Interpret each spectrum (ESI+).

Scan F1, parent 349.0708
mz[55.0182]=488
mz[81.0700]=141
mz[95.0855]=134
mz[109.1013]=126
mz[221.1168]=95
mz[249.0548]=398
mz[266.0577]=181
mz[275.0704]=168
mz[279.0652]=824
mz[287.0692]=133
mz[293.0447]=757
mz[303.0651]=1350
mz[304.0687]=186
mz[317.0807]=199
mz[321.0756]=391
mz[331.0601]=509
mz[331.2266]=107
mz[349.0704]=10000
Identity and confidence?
Ion formula C20H13O6+; adduct and structure open. (p = 1.00). RT = 5.0 min.
Assigned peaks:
  m/z 349.0704 C20H13O6+ precursor
  m/z 331.0601 C20H11O5+
  m/z 321.0756 C19H13O5+
  m/z 303.0651 C19H11O4+
  m/z 293.0447 C17H9O5+
  m/z 279.0652 C17H11O4+
  m/z 275.0704 C18H11O3+
  m/z 266.0577 C16H10O4+•
  m/z 249.0548 C16H9O3+
  m/z 55.0182 C3H3O+

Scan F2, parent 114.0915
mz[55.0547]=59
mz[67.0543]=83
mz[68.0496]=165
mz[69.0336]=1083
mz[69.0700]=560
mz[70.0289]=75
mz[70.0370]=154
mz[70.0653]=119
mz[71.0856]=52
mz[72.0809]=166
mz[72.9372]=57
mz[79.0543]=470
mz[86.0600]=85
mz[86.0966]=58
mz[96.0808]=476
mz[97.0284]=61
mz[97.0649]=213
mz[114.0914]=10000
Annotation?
Ion formula C6H12NO+; adduct and structure open. (p = 1.00). RT = 5.0 min.
Assigned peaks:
  m/z 114.0914 C6H12NO+ precursor
  m/z 97.0649 C6H9O+
  m/z 96.0808 C6H10N+
  m/z 86.0966 C5H12N+
  m/z 86.0600 C4H8NO+
  m/z 79.0543 C6H7+
  m/z 72.0809 C4H10N+
  m/z 71.0856 C5H11+
  m/z 70.0653 C4H8N+
  m/z 70.0289 C3H4NO+
  m/z 69.0700 C5H9+
  m/z 69.0336 C4H5O+
  m/z 68.0496 C4H6N+
  m/z 67.0543 C5H7+
  m/z 55.0547 C4H7+

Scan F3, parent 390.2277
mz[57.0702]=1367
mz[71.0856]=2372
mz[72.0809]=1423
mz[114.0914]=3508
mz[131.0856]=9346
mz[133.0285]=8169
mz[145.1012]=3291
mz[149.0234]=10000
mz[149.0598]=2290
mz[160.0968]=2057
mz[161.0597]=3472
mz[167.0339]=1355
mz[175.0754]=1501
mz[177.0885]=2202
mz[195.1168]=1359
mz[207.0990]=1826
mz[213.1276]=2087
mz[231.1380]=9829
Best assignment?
Ion formula C22H32NO5+; adduct and structure open. Class: Naphthofurans. (p = 1.00). RT = 5.0 min.
Assigned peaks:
  m/z 231.1380 C15H19O2+
  m/z 213.1276 C15H17O+
  m/z 195.1168 C15H15+
  m/z 175.0754 C11H11O2+
  m/z 167.0339 C8H7O4+
  m/z 161.0597 C10H9O2+
  m/z 160.0968 C7H14NO3+
  m/z 149.0598 C9H9O2+
  m/z 149.0234 C8H5O3+
  m/z 145.1012 C11H13+
  m/z 133.0285 C8H5O2+
  m/z 131.0856 C10H11+
  m/z 114.0914 C6H12NO+
  m/z 72.0809 C4H10N+
  m/z 71.0856 C5H11+
  m/z 57.0702 C4H9+

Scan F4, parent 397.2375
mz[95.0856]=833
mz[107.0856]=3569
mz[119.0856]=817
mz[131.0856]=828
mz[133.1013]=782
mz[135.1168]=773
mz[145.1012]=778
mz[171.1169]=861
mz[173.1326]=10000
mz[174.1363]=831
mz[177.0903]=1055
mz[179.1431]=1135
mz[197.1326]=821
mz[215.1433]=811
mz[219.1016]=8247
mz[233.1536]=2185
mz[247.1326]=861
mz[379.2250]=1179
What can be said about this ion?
Ion formula C25H33O4+; adduct and structure open. (p = 1.00). RT = 5.0 min.
Assigned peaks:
  m/z 247.1326 C15H19O3+
  m/z 233.1536 C15H21O2+
  m/z 219.1016 C13H15O3+
  m/z 215.1433 C15H19O+
  m/z 197.1326 C15H17+
  m/z 179.1431 C12H19O+
  m/z 177.0903 C11H13O2+
  m/z 173.1326 C13H17+
  m/z 171.1169 C13H15+
  m/z 145.1012 C11H13+
  m/z 135.1168 C10H15+
  m/z 133.1013 C10H13+
  m/z 131.0856 C10H11+
  m/z 119.0856 C9H11+
  m/z 107.0856 C8H11+
  m/z 95.0856 C7H11+

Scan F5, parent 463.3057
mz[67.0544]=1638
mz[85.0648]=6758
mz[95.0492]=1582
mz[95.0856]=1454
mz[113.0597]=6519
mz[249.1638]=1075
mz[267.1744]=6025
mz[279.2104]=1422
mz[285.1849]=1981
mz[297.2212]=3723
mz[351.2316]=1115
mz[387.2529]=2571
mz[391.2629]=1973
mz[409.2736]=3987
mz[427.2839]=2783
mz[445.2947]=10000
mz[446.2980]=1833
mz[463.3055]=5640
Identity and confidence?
Ion formula C27H43O6+; adduct and structure open. Class: Steroids and steroid derivatives. (p = 1.00). RT = 5.0 min.
Assigned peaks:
  m/z 463.3055 C27H43O6+ precursor
  m/z 445.2947 C27H41O5+
  m/z 427.2839 C27H39O4+
  m/z 409.2736 C27H37O3+
  m/z 391.2629 C27H35O2+
  m/z 387.2529 C24H35O4+
  m/z 351.2316 C24H31O2+
  m/z 297.2212 C21H29O+
  m/z 285.1849 C19H25O2+
  m/z 249.1638 C19H21+
  m/z 113.0597 C6H9O2+
  m/z 95.0856 C7H11+
  m/z 95.0492 C6H7O+
  m/z 85.0648 C5H9O+
  m/z 67.0544 C5H7+

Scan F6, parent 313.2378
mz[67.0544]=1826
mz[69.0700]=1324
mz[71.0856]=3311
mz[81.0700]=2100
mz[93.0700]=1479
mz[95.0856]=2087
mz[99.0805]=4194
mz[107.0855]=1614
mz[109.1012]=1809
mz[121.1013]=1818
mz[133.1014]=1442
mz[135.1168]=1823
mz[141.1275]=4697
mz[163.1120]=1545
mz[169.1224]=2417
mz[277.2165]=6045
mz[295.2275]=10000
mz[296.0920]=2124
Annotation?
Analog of FA 18:2;O; mass difference +15.9949, +O. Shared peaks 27, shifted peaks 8. Formula C18H32O4, [M+H]+. The scaffold is a hypothesis. RT = 5.0 min.
Assigned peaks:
  m/z 295.2275 C18H31O3+
  m/z 277.2165 C18H29O2+
  m/z 169.1224 C10H17O2+
  m/z 163.1120 C11H15O+
  m/z 135.1168 C10H15+
  m/z 133.1014 C10H13+
  m/z 109.1012 C8H13+
  m/z 107.0855 C8H11+
  m/z 99.0805 C6H11O+
  m/z 95.0856 C7H11+
  m/z 93.0700 C7H9+
  m/z 81.0700 C6H9+
  m/z 71.0856 C5H11+
  m/z 69.0700 C5H9+
  m/z 67.0544 C5H7+

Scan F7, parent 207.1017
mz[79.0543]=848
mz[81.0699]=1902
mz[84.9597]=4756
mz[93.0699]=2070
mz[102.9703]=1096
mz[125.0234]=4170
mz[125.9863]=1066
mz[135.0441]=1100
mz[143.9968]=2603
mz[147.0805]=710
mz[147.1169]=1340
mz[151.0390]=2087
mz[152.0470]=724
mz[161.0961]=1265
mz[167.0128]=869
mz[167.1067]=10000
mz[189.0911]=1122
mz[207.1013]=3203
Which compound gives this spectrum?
Ion formula C12H15O3+; adduct and structure open. (p = 0.98). RT = 5.1 min.
Assigned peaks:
  m/z 207.1013 C12H15O3+ precursor
  m/z 189.0911 C12H13O2+
  m/z 161.0961 C11H13O+
  m/z 151.0390 C8H7O3+
  m/z 147.0805 C10H11O+
  m/z 135.0441 C8H7O2+
  m/z 125.0234 C6H5O3+
  m/z 93.0699 C7H9+
  m/z 81.0699 C6H9+
  m/z 79.0543 C6H7+

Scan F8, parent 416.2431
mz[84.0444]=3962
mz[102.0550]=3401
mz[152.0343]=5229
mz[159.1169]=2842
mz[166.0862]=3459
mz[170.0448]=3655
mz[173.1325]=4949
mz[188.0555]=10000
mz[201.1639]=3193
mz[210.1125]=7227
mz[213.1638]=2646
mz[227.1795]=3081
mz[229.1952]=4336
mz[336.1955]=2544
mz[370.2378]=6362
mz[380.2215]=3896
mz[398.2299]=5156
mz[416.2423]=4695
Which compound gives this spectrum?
Ion C24H34NO5+, likely [M+H]+ of C24H33NO5; structure open. (p = 0.99). RT = 5.1 min.
Assigned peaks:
  m/z 416.2423 C24H34NO5+ precursor
  m/z 380.2215 C24H30NO3+
  m/z 370.2378 C23H32NO3+
  m/z 336.1955 C22H26NO2+
  m/z 229.1952 C17H25+
  m/z 227.1795 C17H23+
  m/z 213.1638 C16H21+
  m/z 210.1125 C11H16NO3+
  m/z 201.1639 C15H21+
  m/z 188.0555 C7H10NO5+
  m/z 173.1325 C13H17+
  m/z 170.0448 C7H8NO4+
  m/z 166.0862 C9H12NO2+
  m/z 159.1169 C12H15+
  m/z 152.0343 C7H6NO3+
  m/z 102.0550 C4H8NO2+
  m/z 84.0444 C4H6NO+

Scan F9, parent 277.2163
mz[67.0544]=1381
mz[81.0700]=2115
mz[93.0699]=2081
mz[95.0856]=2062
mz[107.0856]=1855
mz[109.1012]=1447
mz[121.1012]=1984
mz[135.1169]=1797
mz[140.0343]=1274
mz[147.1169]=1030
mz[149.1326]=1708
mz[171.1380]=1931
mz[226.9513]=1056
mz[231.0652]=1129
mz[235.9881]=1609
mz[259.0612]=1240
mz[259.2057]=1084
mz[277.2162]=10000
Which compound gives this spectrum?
Ion formula C18H29O2+; adduct and structure open. (p = 1.00). RT = 5.1 min.
Assigned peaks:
  m/z 277.2162 C18H29O2+ precursor
  m/z 259.2057 C18H27O+
  m/z 171.1380 C10H19O2+
  m/z 149.1326 C11H17+
  m/z 147.1169 C11H15+
  m/z 135.1169 C10H15+
  m/z 109.1012 C8H13+
  m/z 107.0856 C8H11+
  m/z 95.0856 C7H11+
  m/z 93.0699 C7H9+
  m/z 81.0700 C6H9+
  m/z 67.0544 C5H7+

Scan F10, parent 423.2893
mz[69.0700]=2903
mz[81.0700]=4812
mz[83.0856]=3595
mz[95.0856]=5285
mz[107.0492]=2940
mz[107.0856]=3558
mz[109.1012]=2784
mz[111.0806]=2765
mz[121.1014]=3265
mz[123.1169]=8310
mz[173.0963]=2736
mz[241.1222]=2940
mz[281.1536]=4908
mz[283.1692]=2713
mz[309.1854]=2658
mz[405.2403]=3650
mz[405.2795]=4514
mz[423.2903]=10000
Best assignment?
Ion formula probably C28H39O3+. (p = 0.81). RT = 5.2 min.
Assigned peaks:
  m/z 423.2903 C28H39O3+ precursor
  m/z 405.2795 C28H37O2+
  m/z 309.1854 C21H25O2+
  m/z 283.1692 C19H23O2+
  m/z 281.1536 C19H21O2+
  m/z 241.1222 C16H17O2+
  m/z 173.0963 C12H13O+
  m/z 123.1169 C9H15+
  m/z 111.0806 C7H11O+
  m/z 109.1012 C8H13+
  m/z 107.0856 C8H11+
  m/z 107.0492 C7H7O+
  m/z 95.0856 C7H11+
  m/z 83.0856 C6H11+
  m/z 81.0700 C6H9+
  m/z 69.0700 C5H9+

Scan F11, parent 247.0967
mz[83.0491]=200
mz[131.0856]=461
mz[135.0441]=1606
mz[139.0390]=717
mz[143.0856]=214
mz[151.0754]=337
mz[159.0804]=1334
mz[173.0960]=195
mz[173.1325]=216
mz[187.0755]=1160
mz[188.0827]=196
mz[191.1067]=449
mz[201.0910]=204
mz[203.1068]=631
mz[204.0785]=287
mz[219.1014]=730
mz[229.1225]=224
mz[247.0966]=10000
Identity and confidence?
Ion formula C14H15O4+; adduct and structure open. (p = 1.00). RT = 5.2 min.
Assigned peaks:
  m/z 247.0966 C14H15O4+ precursor
  m/z 219.1014 C13H15O3+
  m/z 204.0785 C12H12O3+•
  m/z 203.1068 C13H15O2+
  m/z 201.0910 C13H13O2+
  m/z 191.1067 C12H15O2+
  m/z 188.0827 C12H12O2+•
  m/z 187.0755 C12H11O2+
  m/z 173.0960 C12H13O+
  m/z 159.0804 C11H11O+
  m/z 151.0754 C9H11O2+
  m/z 143.0856 C11H11+
  m/z 139.0390 C7H7O3+
  m/z 135.0441 C8H7O2+
  m/z 131.0856 C10H11+
  m/z 83.0491 C5H7O+

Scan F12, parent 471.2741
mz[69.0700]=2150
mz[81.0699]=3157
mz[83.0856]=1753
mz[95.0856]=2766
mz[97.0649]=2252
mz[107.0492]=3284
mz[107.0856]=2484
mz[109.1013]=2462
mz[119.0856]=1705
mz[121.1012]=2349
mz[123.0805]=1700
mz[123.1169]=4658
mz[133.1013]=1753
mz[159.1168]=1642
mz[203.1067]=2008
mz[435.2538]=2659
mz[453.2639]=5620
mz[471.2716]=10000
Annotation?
Ion formula C28H39O6+; adduct and structure open. (p = 0.97). RT = 5.2 min.
Assigned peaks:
  m/z 471.2716 C28H39O6+ precursor
  m/z 453.2639 C28H37O5+
  m/z 435.2538 C28H35O4+
  m/z 203.1067 C13H15O2+
  m/z 159.1168 C12H15+
  m/z 133.1013 C10H13+
  m/z 123.1169 C9H15+
  m/z 123.0805 C8H11O+
  m/z 119.0856 C9H11+
  m/z 109.1013 C8H13+
  m/z 107.0856 C8H11+
  m/z 107.0492 C7H7O+
  m/z 97.0649 C6H9O+
  m/z 95.0856 C7H11+
  m/z 83.0856 C6H11+
  m/z 81.0699 C6H9+
  m/z 69.0700 C5H9+

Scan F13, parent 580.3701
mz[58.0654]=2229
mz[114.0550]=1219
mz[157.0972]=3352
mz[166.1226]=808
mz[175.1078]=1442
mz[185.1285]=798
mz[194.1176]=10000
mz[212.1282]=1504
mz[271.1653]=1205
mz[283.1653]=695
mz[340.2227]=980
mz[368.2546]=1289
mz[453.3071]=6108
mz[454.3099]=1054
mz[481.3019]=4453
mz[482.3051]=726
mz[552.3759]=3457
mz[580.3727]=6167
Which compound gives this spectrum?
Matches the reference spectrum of 3-L-Valinedestruxin B. Formula C29H49N5O7, ion [M+H]+, structure C1(=O)NC(C(C)CC)C(=O)NC(C(C)C)C(=O)N(C)C(C)C(=O)NCCC(=O)OC(CC(C)C)C(=O)N2CCCC12. No standard was run, so an isomer is possible. Belongs to Peptidomimetics. RT = 5.2 min.
Assigned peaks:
  m/z 580.3727 C29H50N5O7+ precursor
  m/z 552.3759 C28H50N5O6+
  m/z 481.3019 C24H41N4O6+
  m/z 453.3071 C23H41N4O5+
  m/z 368.2546 C19H34N3O4+
  m/z 340.2227 C17H30N3O4+
  m/z 283.1653 C14H23N2O4+
  m/z 271.1653 C13H23N2O4+
  m/z 212.1282 C11H18NO3+
  m/z 194.1176 C11H16NO2+
  m/z 185.1285 C9H17N2O2+
  m/z 175.1078 C7H15N2O3+
  m/z 157.0972 C7H13N2O2+
  m/z 114.0550 C5H8NO2+
  m/z 58.0654 C3H8N+

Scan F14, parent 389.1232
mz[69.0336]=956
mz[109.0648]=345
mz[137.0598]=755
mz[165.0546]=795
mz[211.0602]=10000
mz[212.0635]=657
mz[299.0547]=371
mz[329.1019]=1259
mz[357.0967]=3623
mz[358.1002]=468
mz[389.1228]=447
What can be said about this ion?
3-O-methylfunicone, C20H20O8, [M+H]+, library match (level 2). SMILES O=C(OC)c1cc(OC)cc(OC)c1C(=O)c1coc(C=CC)c(OC)c1=O. Belongs to Organooxygen compounds. RT = 5.2 min.
Assigned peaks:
  m/z 389.1228 C20H21O8+ precursor
  m/z 357.0967 C19H17O7+
  m/z 329.1019 C18H17O6+ (piece *c1cc(OC)cc(OC)c1C(=O)c1coc(C=CC)c(OC)c1=O)
  m/z 299.0547 C16H11O6+
  m/z 211.0602 C10H11O5+
  m/z 165.0546 C9H9O3+ (piece *c1coc(C=CC)c(OC)c1=O)
  m/z 137.0598 C8H9O2+
  m/z 109.0648 C7H9O+
  m/z 69.0336 C4H5O+

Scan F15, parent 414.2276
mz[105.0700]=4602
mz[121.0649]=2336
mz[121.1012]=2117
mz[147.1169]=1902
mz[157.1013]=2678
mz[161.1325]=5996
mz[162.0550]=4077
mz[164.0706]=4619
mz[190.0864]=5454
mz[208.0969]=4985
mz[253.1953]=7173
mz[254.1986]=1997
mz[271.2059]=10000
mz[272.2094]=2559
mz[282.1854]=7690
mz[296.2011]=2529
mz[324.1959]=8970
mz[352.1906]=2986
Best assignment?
Ion formula C24H32NO5+; adduct and structure open. (p = 0.95). RT = 5.2 min.
Assigned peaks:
  m/z 352.1906 C22H26NO3+
  m/z 324.1959 C21H26NO2+
  m/z 296.2011 C20H26NO+
  m/z 282.1854 C19H24NO+
  m/z 271.2059 C19H27O+
  m/z 253.1953 C19H25+
  m/z 208.0969 C11H14NO3+
  m/z 190.0864 C11H12NO2+
  m/z 164.0706 C9H10NO2+
  m/z 162.0550 C9H8NO2+
  m/z 161.1325 C12H17+
  m/z 157.1013 C12H13+
  m/z 147.1169 C11H15+
  m/z 121.0649 C8H9O+
  m/z 105.0700 C8H9+

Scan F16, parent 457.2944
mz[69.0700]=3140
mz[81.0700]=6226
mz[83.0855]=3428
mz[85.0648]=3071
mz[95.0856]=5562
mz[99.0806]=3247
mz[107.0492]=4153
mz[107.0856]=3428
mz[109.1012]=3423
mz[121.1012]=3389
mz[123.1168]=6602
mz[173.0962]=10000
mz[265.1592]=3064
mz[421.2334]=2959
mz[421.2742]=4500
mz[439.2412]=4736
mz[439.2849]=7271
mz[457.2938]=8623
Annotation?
Ion formula probably C28H41O5+. (p = 0.75). RT = 5.2 min.
Assigned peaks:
  m/z 457.2938 C28H41O5+ precursor
  m/z 439.2849 C28H39O4+
  m/z 421.2742 C28H37O3+
  m/z 265.1592 C19H21O+
  m/z 173.0962 C12H13O+
  m/z 123.1168 C9H15+
  m/z 109.1012 C8H13+
  m/z 107.0856 C8H11+
  m/z 107.0492 C7H7O+
  m/z 99.0806 C6H11O+
  m/z 95.0856 C7H11+
  m/z 85.0648 C5H9O+
  m/z 83.0855 C6H11+
  m/z 81.0700 C6H9+
  m/z 69.0700 C5H9+

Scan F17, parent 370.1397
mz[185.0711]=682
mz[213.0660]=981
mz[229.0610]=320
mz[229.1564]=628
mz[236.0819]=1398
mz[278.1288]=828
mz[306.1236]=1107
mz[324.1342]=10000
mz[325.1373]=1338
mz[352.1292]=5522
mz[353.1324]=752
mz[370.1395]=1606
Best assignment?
Ion C19H20N3O5+, likely [M+H]+ of C19H19N3O5; structure open. (p = 1.00). RT = 5.2 min.
Assigned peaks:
  m/z 370.1395 C19H20N3O5+ precursor
  m/z 352.1292 C19H18N3O4+
  m/z 324.1342 C18H18N3O3+
  m/z 306.1236 C18H16N3O2+
  m/z 278.1288 C17H16N3O+
  m/z 236.0819 C14H10N3O+
  m/z 213.0660 C12H9N2O2+
  m/z 185.0711 C11H9N2O+

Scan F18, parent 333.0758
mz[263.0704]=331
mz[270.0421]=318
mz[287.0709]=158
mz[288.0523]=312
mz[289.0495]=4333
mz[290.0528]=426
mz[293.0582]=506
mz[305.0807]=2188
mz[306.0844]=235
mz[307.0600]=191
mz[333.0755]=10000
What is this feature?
Ion formula C20H13O5+; adduct and structure open. (p = 0.99). RT = 5.2 min.
Candidates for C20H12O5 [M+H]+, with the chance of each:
  O=C1CCC(O)=c2c1c(O)cc1c3ccc(O)c4c3-c(ccc4=O)c21 (22%)
  1,4,9-trihydroxy-1,2-dihydroperylene-3,10-dione, O=c1ccc2c3c(c4ccc(O)c5c(=O)ccc2c45)C(O)CC(O)=c13 (20%)
  Halenaquinone, CC12CCC(=O)c3coc(c31)C(=O)c1cc3c(cc12)C(=O)C=CC3=O (7%)
  none of these (51%)
Assigned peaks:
  m/z 333.0755 C20H13O5+ precursor
  m/z 307.0600 C18H11O5+
  m/z 305.0807 C19H13O4+
  m/z 263.0704 C17H11O3+

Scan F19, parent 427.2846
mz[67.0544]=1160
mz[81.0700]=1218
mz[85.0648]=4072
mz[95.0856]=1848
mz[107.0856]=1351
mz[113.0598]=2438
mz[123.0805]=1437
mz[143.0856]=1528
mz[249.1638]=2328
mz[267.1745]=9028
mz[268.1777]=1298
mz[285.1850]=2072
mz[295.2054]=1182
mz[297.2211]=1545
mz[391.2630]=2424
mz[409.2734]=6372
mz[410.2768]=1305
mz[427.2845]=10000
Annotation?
Ion formula C27H39O4+; adduct and structure open. Class: Steroids and steroid derivatives. (p = 0.99). RT = 5.3 min.
Assigned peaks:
  m/z 427.2845 C27H39O4+ precursor
  m/z 409.2734 C27H37O3+
  m/z 391.2630 C27H35O2+
  m/z 297.2211 C21H29O+
  m/z 295.2054 C21H27O+
  m/z 285.1850 C19H25O2+
  m/z 267.1745 C19H23O+
  m/z 249.1638 C19H21+
  m/z 143.0856 C11H11+
  m/z 123.0805 C8H11O+
  m/z 113.0598 C6H9O2+
  m/z 107.0856 C8H11+
  m/z 95.0856 C7H11+
  m/z 85.0648 C5H9O+
  m/z 81.0700 C6H9+
  m/z 67.0544 C5H7+

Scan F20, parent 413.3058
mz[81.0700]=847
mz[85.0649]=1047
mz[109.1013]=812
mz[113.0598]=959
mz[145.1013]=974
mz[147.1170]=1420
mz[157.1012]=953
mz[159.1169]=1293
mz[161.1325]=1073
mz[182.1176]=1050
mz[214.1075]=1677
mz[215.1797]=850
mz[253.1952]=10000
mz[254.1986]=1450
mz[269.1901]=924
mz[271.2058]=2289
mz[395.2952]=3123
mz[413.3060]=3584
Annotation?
Ion formula C27H41O3+; adduct and structure open. Class: Steroids and steroid derivatives. (p = 0.99). RT = 5.3 min.
Assigned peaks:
  m/z 413.3060 C27H41O3+ precursor
  m/z 395.2952 C27H39O2+
  m/z 271.2058 C19H27O+
  m/z 269.1901 C19H25O+
  m/z 253.1952 C19H25+
  m/z 215.1797 C16H23+
  m/z 161.1325 C12H17+
  m/z 159.1169 C12H15+
  m/z 157.1012 C12H13+
  m/z 147.1170 C11H15+
  m/z 145.1013 C11H13+
  m/z 113.0598 C6H9O2+
  m/z 109.1013 C8H13+
  m/z 85.0649 C5H9O+
  m/z 81.0700 C6H9+

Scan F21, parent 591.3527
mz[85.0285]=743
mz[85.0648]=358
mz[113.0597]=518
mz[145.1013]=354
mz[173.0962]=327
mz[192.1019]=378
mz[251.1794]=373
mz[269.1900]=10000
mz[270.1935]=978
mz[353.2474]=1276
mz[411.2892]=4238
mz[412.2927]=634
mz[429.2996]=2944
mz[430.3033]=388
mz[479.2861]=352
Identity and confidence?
Ion C33H51O9+, likely [M+H]+ of C33H50O9; structure open. Class: Steroids and steroid derivatives. (p = 0.97). RT = 5.3 min.
Assigned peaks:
  m/z 429.2996 C27H41O4+
  m/z 411.2892 C27H39O3+
  m/z 353.2474 C24H33O2+
  m/z 269.1900 C19H25O+
  m/z 113.0597 C6H9O2+
  m/z 85.0285 C4H5O2+

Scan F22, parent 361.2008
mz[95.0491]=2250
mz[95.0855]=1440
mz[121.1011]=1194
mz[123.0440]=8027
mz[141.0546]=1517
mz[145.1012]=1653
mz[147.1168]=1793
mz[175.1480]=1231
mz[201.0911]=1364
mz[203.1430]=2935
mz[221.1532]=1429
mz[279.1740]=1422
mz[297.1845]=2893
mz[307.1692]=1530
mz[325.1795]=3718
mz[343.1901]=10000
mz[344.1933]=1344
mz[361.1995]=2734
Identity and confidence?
Ion formula C21H29O5+; adduct and structure open. Class: Prenol lipids. (p = 1.00). RT = 5.3 min.
Assigned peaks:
  m/z 361.1995 C21H29O5+ precursor
  m/z 343.1901 C21H27O4+
  m/z 325.1795 C21H25O3+
  m/z 307.1692 C21H23O2+
  m/z 297.1845 C20H25O2+
  m/z 279.1740 C20H23O+
  m/z 221.1532 C14H21O2+
  m/z 203.1430 C14H19O+
  m/z 201.0911 C13H13O2+
  m/z 175.1480 C13H19+
  m/z 147.1168 C11H15+
  m/z 145.1012 C11H13+
  m/z 141.0546 C7H9O3+
  m/z 123.0440 C7H7O2+
  m/z 95.0855 C7H11+
  m/z 95.0491 C6H7O+

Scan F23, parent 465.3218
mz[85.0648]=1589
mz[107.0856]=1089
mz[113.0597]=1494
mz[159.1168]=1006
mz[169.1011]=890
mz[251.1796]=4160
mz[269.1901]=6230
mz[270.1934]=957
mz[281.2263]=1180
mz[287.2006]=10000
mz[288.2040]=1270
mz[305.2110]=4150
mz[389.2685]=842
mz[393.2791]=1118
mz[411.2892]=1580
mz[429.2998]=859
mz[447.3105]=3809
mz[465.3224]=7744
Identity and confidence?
Ion formula C27H45O6+; adduct and structure open. (p = 1.00). RT = 5.3 min.
Assigned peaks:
  m/z 465.3224 C27H45O6+ precursor
  m/z 447.3105 C27H43O5+
  m/z 429.2998 C27H41O4+
  m/z 411.2892 C27H39O3+
  m/z 393.2791 C27H37O2+
  m/z 389.2685 C24H37O4+
  m/z 305.2110 C19H29O3+
  m/z 287.2006 C19H27O2+
  m/z 251.1796 C19H23+
  m/z 169.1011 C13H13+
  m/z 159.1168 C12H15+
  m/z 113.0597 C6H9O2+
  m/z 107.0856 C8H11+
  m/z 85.0648 C5H9O+

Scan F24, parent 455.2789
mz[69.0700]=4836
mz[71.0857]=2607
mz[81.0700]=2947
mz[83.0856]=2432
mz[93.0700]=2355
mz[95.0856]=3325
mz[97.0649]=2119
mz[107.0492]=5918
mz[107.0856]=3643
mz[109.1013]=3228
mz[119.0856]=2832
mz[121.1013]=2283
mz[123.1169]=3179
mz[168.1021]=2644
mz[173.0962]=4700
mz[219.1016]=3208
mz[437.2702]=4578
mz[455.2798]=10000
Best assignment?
Ion formula C28H39O5+; adduct and structure open. (p = 0.99). RT = 5.3 min.
Assigned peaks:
  m/z 455.2798 C28H39O5+ precursor
  m/z 437.2702 C28H37O4+
  m/z 219.1016 C13H15O3+
  m/z 173.0962 C12H13O+
  m/z 123.1169 C9H15+
  m/z 119.0856 C9H11+
  m/z 109.1013 C8H13+
  m/z 107.0856 C8H11+
  m/z 107.0492 C7H7O+
  m/z 97.0649 C6H9O+
  m/z 95.0856 C7H11+
  m/z 93.0700 C7H9+
  m/z 83.0856 C6H11+
  m/z 81.0700 C6H9+
  m/z 71.0857 C5H11+
  m/z 69.0700 C5H9+

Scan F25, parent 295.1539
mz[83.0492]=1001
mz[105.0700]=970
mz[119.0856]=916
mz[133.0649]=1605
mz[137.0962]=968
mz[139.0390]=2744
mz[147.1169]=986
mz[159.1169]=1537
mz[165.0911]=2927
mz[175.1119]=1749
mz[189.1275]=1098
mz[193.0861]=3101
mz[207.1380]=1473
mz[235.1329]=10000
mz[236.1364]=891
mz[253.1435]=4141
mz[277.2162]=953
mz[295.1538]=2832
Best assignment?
Ion C16H23O5+, likely [M+H]+ of C16H22O5; structure open. (p = 0.97). RT = 5.4 min.
Candidates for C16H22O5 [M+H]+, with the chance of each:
  COc1cc(=O)oc(C=CC(C)CC(C)OC(C)=O)c1C (in silico) (5%)
  CCC(C=C(C)c1cc(OC)c(C)c(=O)o1)COC(C)=O (in silico) (5%)
  CC=C(C)C(OC(C)=O)C(C)c1cc(OC)c(C)c(=O)o1 (in silico) (3%)
  none of these (87%)
Assigned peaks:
  m/z 295.1538 C16H23O5+ precursor
  m/z 253.1435 C14H21O4+
  m/z 235.1329 C14H19O3+
  m/z 207.1380 C13H19O2+
  m/z 193.0861 C11H13O3+
  m/z 189.1275 C13H17O+
  m/z 175.1119 C12H15O+
  m/z 165.0911 C10H13O2+
  m/z 159.1169 C12H15+
  m/z 147.1169 C11H15+
  m/z 139.0390 C7H7O3+
  m/z 137.0962 C9H13O+
  m/z 133.0649 C9H9O+
  m/z 119.0856 C9H11+
  m/z 105.0700 C8H9+
  m/z 83.0492 C5H7O+

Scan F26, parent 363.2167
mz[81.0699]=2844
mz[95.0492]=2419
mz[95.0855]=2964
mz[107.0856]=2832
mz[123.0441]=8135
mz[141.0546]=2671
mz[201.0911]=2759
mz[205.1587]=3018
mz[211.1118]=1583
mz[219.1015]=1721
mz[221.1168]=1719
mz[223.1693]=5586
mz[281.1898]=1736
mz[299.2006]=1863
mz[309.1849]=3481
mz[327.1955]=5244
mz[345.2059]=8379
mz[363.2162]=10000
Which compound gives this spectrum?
Ion C21H31O5+, likely [M+H]+ of C21H30O5; structure open. Class: Prenol lipids. (p = 0.97). RT = 5.4 min.
Candidates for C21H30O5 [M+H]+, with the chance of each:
  Tricycloalternarene K, CC(CCCC(C)C1=CCC2(C)OC3=C(CC12)C(=O)CCC3O)C(=O)O (8%)
  CC(CCCC(C)C1=CCC2(C)OC3=C(CC12)C(=O)C(O)CC3)C(=O)O (4%)
  CC(C=O)=CCCC(C)C1=CCC(C)(O)C1CC1=C(O)CCC(O)C1=O (3%)
  none of these (85%)
Assigned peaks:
  m/z 363.2162 C21H31O5+ precursor
  m/z 345.2059 C21H29O4+
  m/z 327.1955 C21H27O3+
  m/z 309.1849 C21H25O2+
  m/z 299.2006 C20H27O2+
  m/z 281.1898 C20H25O+
  m/z 223.1693 C14H23O2+
  m/z 221.1168 C13H17O3+
  m/z 219.1015 C13H15O3+
  m/z 205.1587 C14H21O+
  m/z 201.0911 C13H13O2+
  m/z 141.0546 C7H9O3+
  m/z 123.0441 C7H7O2+
  m/z 107.0856 C8H11+
  m/z 95.0855 C7H11+
  m/z 95.0492 C6H7O+
  m/z 81.0699 C6H9+

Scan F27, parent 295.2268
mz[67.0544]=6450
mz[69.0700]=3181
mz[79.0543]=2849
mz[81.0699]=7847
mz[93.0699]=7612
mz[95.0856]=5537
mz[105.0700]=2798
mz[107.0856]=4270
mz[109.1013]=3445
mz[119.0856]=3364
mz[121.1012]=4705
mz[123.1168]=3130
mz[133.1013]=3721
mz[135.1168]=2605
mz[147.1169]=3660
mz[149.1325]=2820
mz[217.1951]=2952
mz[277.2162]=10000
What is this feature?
Ion formula C18H31O3+; adduct and structure open. (p = 1.00). RT = 5.4 min.
Assigned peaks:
  m/z 277.2162 C18H29O2+
  m/z 217.1951 C16H25+
  m/z 149.1325 C11H17+
  m/z 147.1169 C11H15+
  m/z 135.1168 C10H15+
  m/z 133.1013 C10H13+
  m/z 123.1168 C9H15+
  m/z 119.0856 C9H11+
  m/z 109.1013 C8H13+
  m/z 107.0856 C8H11+
  m/z 105.0700 C8H9+
  m/z 95.0856 C7H11+
  m/z 93.0699 C7H9+
  m/z 81.0699 C6H9+
  m/z 79.0543 C6H7+
  m/z 69.0700 C5H9+
  m/z 67.0544 C5H7+

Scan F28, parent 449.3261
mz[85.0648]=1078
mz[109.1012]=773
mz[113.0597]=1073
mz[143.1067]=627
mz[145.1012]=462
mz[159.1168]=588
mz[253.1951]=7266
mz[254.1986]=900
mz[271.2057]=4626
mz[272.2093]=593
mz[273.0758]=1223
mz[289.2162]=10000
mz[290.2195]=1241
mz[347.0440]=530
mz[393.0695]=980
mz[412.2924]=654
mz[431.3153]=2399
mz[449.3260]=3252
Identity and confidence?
Ion C27H45O5+, likely [M+H]+ of C27H44O5; structure open. Class: Steroids and steroid derivatives. (p = 0.98). RT = 5.4 min.
Assigned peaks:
  m/z 449.3260 C27H45O5+ precursor
  m/z 431.3153 C27H43O4+
  m/z 289.2162 C19H29O2+
  m/z 271.2057 C19H27O+
  m/z 159.1168 C12H15+
  m/z 145.1012 C11H13+
  m/z 143.1067 C8H15O2+
  m/z 113.0597 C6H9O2+
  m/z 109.1012 C8H13+
  m/z 85.0648 C5H9O+

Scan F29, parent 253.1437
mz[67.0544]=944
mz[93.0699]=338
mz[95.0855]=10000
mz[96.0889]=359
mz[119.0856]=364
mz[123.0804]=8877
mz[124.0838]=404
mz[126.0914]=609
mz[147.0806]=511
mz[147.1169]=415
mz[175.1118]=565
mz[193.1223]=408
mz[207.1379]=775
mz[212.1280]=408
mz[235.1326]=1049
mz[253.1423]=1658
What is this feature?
Ion formula C14H21O4+; adduct and structure open. (p = 1.00) Possibly an in-source product of F25. RT = 5.4 min.
Assigned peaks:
  m/z 253.1423 C14H21O4+ precursor
  m/z 235.1326 C14H19O3+
  m/z 207.1379 C13H19O2+
  m/z 193.1223 C12H17O2+
  m/z 175.1118 C12H15O+
  m/z 147.1169 C11H15+
  m/z 147.0806 C10H11O+
  m/z 123.0804 C8H11O+
  m/z 95.0855 C7H11+
  m/z 67.0544 C5H7+

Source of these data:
Sample origin: Alternaria
Acquired on: Q Exactive
Preparation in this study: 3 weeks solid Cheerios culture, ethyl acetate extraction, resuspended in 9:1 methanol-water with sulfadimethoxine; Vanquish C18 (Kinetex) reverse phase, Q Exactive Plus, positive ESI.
Extract: ethyl acetate
Material: fungal culture extract
Time: 3 weeks
Method: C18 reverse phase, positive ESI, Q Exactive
Title: Chemical and Genetic Fungal Diversity
